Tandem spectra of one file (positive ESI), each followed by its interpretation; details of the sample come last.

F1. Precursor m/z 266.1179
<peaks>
mz 121.0649 abund 32
mz 156.0443 abund 32
mz 188.0704 abund 73 = C11H10NO2+ (C6H6 lost)
mz 206.0962 abund 260 = C15H12N+ (C2H4O2 lost)
mz 221.0962 abund 28
mz 223.9781 abund 173
mz 224.9787 abund 416
mz 234.0912 abund 819 = C16H12NO+ (CH4O lost)
mz 235.0983 abund 35
mz 266.1178 abund 999 = precursor
</peaks>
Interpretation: The ion is C17H16NO2+. Estimated probability 0.93. tR 7.4 min.

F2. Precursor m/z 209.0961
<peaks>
mz 103.0544 abund 24 = C8H7+ (*C=Cc1ccccc1)
mz 105.0336 abund 46 = C7H5O+ benzoyl
mz 131.0492 abund 312 = C9H7O+ (C6H6 lost)
mz 181.1011 abund 20 = C14H13+ (CO lost)
mz 191.0855 abund 30 = C15H11+ (H2O lost)
mz 209.0960 abund 999 = precursor
</peaks>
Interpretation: [M+H]+ of Chalcone (C15H12O); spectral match. O=C(C=Cc1ccccc1)c1ccccc1. Compound class: Phenylpropanoids and polyketides / Linear 1,3-diarylpropanoids. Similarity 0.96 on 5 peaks. tR 8.3 min.

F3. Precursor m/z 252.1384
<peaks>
mz 117.0700 abund 646 = C9H9+
mz 220.1120 abund 994 = C16H14N+ (CH4O lost)
mz 252.1383 abund 999 = precursor
</peaks>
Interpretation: The ion is C17H18NO+. Estimated probability 1.00. tR 8.7 min.

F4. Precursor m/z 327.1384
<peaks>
mz 91.0543 abund 89 = C7H7+
mz 98.9843 abund 58
mz 105.0336 abund 999 = C7H5O+
mz 129.0699 abund 58 = C10H9+
mz 207.1167 abund 78 = C16H15+
mz 249.0908 abund 111 = C17H13O2+ (C6H6 lost)
mz 327.1379 abund 88 = precursor
</peaks>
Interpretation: The ion is C23H19O2+. Estimated probability 0.97. tR 9.1 min.

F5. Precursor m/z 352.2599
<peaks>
mz 116.0708 abund 34
mz 168.0768 abund 40 = C7H10N3O2+
mz 195.1492 abund 54 = C11H19N2O+
mz 200.1029 abund 443 = C8H14N3O3+
mz 206.1650 abund 39
mz 250.1550 abund 76 = C13H20N3O2+
mz 282.1814 abund 999 = C14H24N3O3+ (C5H10 lost)
mz 352.2622 abund 154 = precursor
</peaks>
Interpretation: Tentative composition C19H34N3O3+. Estimated probability 0.73. tR 5.8 min.

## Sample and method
Species: Homo sapiens
MS platform: LTQ Orbitrap Velos
Preparation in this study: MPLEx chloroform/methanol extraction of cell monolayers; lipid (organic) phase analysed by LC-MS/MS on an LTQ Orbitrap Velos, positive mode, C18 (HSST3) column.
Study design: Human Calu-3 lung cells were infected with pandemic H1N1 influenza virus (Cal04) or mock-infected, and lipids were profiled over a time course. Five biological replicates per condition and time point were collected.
This injection: extract: MPLEx chloroform/methanol, organic phase (lipids); material: cultured lung cells, lipid extract; treatment: mock infection; strain: Calu-3; method: lipidomics LC-MS/MS, positive mode, C18 column, LTQ Orbitrap Velos; time: 36 h
Data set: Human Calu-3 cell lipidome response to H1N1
